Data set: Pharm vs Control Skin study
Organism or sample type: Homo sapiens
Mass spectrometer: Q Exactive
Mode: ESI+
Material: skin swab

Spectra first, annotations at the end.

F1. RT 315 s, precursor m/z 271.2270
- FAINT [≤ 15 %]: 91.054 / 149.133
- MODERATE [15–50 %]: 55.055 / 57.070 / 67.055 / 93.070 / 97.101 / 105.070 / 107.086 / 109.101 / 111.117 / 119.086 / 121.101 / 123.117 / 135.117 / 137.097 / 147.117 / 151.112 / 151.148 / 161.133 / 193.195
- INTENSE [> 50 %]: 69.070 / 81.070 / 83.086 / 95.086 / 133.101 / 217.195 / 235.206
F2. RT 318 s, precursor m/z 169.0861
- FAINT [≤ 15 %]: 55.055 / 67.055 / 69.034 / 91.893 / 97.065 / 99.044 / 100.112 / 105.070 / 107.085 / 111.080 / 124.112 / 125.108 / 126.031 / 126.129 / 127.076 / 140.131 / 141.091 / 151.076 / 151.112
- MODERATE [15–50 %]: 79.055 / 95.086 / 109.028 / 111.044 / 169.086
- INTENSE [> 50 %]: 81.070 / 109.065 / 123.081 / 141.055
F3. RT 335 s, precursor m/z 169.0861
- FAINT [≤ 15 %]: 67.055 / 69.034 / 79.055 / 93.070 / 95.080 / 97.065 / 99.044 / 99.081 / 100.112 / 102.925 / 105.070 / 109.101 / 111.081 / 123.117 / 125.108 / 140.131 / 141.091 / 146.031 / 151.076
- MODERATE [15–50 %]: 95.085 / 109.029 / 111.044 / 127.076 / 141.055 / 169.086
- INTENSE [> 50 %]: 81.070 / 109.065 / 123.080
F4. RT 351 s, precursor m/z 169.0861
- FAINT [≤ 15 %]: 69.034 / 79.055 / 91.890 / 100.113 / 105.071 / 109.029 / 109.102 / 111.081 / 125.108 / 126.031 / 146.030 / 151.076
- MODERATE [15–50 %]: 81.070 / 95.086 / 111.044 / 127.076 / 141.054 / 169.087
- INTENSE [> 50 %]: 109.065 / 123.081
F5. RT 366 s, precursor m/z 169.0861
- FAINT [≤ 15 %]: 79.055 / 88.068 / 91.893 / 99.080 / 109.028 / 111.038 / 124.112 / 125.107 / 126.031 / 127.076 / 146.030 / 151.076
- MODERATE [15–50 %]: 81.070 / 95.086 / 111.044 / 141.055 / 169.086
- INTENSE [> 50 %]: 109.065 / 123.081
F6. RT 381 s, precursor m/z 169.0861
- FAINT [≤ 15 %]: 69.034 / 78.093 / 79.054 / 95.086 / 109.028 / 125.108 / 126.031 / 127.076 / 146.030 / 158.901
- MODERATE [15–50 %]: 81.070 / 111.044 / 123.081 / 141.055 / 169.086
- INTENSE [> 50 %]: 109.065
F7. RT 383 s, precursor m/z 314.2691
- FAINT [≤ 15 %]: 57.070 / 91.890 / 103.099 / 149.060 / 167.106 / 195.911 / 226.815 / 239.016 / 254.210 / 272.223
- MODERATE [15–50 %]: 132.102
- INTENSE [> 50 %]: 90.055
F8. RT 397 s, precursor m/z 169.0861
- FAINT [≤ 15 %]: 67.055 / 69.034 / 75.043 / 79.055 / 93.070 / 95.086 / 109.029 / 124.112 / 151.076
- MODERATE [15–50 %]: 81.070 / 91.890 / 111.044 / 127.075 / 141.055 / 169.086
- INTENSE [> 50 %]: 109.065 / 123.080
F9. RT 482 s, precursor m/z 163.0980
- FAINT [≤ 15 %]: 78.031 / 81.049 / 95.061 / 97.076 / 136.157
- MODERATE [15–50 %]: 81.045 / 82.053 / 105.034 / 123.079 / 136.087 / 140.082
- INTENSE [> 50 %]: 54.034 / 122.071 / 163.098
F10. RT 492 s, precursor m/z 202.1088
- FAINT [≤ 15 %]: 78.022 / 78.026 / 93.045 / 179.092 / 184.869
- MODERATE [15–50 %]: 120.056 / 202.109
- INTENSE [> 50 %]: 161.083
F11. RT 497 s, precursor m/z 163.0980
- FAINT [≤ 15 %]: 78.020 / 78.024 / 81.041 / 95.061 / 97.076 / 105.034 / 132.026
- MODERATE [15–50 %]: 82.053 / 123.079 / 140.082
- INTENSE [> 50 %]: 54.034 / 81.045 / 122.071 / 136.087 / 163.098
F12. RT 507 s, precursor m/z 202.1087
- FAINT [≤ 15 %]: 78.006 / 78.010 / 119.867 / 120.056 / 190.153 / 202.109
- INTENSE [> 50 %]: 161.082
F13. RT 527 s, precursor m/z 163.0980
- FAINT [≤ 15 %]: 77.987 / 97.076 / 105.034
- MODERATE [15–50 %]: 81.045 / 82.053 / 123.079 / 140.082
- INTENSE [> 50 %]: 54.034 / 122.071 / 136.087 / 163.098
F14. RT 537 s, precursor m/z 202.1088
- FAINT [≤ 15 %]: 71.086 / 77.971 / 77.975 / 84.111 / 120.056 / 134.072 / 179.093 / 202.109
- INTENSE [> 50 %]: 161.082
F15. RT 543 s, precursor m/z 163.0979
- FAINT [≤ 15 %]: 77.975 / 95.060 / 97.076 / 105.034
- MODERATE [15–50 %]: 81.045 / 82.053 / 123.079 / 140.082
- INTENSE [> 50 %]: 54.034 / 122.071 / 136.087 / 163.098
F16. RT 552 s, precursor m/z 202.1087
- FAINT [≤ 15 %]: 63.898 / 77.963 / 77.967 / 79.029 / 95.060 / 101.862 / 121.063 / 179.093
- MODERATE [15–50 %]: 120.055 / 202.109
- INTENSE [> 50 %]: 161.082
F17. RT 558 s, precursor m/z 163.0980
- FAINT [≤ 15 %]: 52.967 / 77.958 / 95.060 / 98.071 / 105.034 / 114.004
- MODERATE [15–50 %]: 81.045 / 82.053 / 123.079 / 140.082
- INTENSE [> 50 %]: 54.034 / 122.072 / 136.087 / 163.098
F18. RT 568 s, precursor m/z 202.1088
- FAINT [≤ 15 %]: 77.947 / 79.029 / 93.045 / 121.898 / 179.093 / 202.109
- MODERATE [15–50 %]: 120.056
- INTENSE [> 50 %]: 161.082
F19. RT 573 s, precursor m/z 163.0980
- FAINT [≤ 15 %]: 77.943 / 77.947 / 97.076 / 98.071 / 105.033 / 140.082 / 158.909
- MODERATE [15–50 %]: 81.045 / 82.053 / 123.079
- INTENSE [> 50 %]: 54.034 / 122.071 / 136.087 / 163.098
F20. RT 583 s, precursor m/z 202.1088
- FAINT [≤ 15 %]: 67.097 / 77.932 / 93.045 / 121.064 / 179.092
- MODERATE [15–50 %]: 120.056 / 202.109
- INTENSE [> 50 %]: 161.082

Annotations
F1 (271.2270): Level 3: related to the [M+H]+ ion of 16-hydroxypalmitic acid, O=C(O)CCCCCCCCCCCCCCCO, with -H2 (-2.0157 Da). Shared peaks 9, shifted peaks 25. Formula C16H30O3, [M+H]+. Probably two fewer hydrogens (one more ring or double bond); the site is not known. The formula is firmer than the structure.
F2 (169.0861): Likely formula C9H12O3 ([M+H]+, ion C9H13O3+).
Candidates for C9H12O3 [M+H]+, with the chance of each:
- 3-methyl-2-(3-oxobutyl)-2H-furan-5-one, CC(=O)CCC1OC(=O)C=C1C, p=0.24
- CC(=O)CCC1=C(C)COC1=O (in silico), p=0.08
- 3,5-dimethyl-5-(2-oxopropyl)furan-2-one, CC(=O)CC1(C)C=C(C)C(=O)O1, p=0.05
- 2-(3-oxobutyl)cyclopentane-1,3-dione, CC(=O)CCC1C(=O)CCC1=O, p=0.03
- something else, p=0.60
F3 (169.0861): Likely formula C9H12O3 ([M+H]+, ion C9H13O3+).
Candidates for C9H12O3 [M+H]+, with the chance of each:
- 3-methyl-2-(3-oxobutyl)-2H-furan-5-one, CC(=O)CCC1OC(=O)C=C1C, p=0.24
- CC(=O)CCC1=C(C)COC1=O (in silico), p=0.08
- 3,5-dimethyl-5-(2-oxopropyl)furan-2-one, CC(=O)CC1(C)C=C(C)C(=O)O1, p=0.05
- 2-(3-oxobutyl)cyclopentane-1,3-dione, CC(=O)CCC1C(=O)CCC1=O, p=0.03
- something else, p=0.60
F4 (169.0861): Likely formula C9H12O3 ([M+H]+, ion C9H13O3+).
Candidates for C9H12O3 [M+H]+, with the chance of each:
- 3-methyl-2-(3-oxobutyl)-2H-furan-5-one, CC(=O)CCC1OC(=O)C=C1C, p=0.24
- CC(=O)CCC1=C(C)COC1=O (in silico), p=0.08
- 3,5-dimethyl-5-(2-oxopropyl)furan-2-one, CC(=O)CC1(C)C=C(C)C(=O)O1, p=0.05
- 2-(3-oxobutyl)cyclopentane-1,3-dione, CC(=O)CCC1C(=O)CCC1=O, p=0.03
- something else, p=0.60
F5 (169.0861): Likely formula C9H12O3 ([M+H]+, ion C9H13O3+).
Candidates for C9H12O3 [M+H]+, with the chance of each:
- 3-methyl-2-(3-oxobutyl)-2H-furan-5-one, CC(=O)CCC1OC(=O)C=C1C, p=0.24
- CC(=O)CCC1=C(C)COC1=O (in silico), p=0.08
- 3,5-dimethyl-5-(2-oxopropyl)furan-2-one, CC(=O)CC1(C)C=C(C)C(=O)O1, p=0.05
- 2-(3-oxobutyl)cyclopentane-1,3-dione, CC(=O)CCC1C(=O)CCC1=O, p=0.03
- something else, p=0.60
F6 (169.0861): Likely formula C9H12O3 ([M+H]+, ion C9H13O3+).
Candidates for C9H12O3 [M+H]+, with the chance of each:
- 3-methyl-2-(3-oxobutyl)-2H-furan-5-one, CC(=O)CCC1OC(=O)C=C1C, p=0.24
- CC(=O)CCC1=C(C)COC1=O (in silico), p=0.08
- 3,5-dimethyl-5-(2-oxopropyl)furan-2-one, CC(=O)CC1(C)C=C(C)C(=O)O1, p=0.05
- 2-(3-oxobutyl)cyclopentane-1,3-dione, CC(=O)CCC1C(=O)CCC1=O, p=0.03
- something else, p=0.60
F7 (314.2691): Likely formula C18H35NO3 ([M+H]+, ion C18H36NO3+).
F8 (169.0861): Likely formula C9H12O3 ([M+H]+, ion C9H13O3+).
Candidates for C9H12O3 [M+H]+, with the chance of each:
- 3-methyl-2-(3-oxobutyl)-2H-furan-5-one, CC(=O)CCC1OC(=O)C=C1C, p=0.24
- CC(=O)CCC1=C(C)COC1=O (in silico), p=0.08
- 3,5-dimethyl-5-(2-oxopropyl)furan-2-one, CC(=O)CC1(C)C=C(C)C(=O)O1, p=0.05
- 2-(3-oxobutyl)cyclopentane-1,3-dione, CC(=O)CCC1C(=O)CCC1=O, p=0.03
- something else, p=0.60
F9 (163.0980): Ion formula C8H11N4+; adduct and structure open.
F10 (202.1088): Ion formula C10H12N5+; adduct and structure open.
F11 (163.0980): Ion formula C8H11N4+; adduct and structure open.
F12 (202.1087): Ion formula C10H12N5+; adduct and structure open.
F13 (163.0980): Ion formula C8H11N4+; adduct and structure open.
F14 (202.1088): Fragment formulas: 161.082 C8H9N4+, 120.056 C6H6N3+. Ion formula C10H12N5+; adduct and structure open.
F15 (163.0979): Ion formula C8H11N4+; adduct and structure open.
F16 (202.1087): Ion formula C10H12N5+; adduct and structure open.
F17 (163.0980): Fragment formulas: 122.072 C6H8N3+, 54.034 C3H4N+. Ion formula C8H11N4+; adduct and structure open.
F18 (202.1088): Ion formula C10H12N5+; adduct and structure open.
F19 (163.0980): Ion formula C8H11N4+; adduct and structure open.
F20 (202.1088): Fragments: 161.082 C8H9N4+, 120.056 C6H6N3+, 93.045 C5H5N2+. Ion formula C10H12N5+; adduct and structure open.
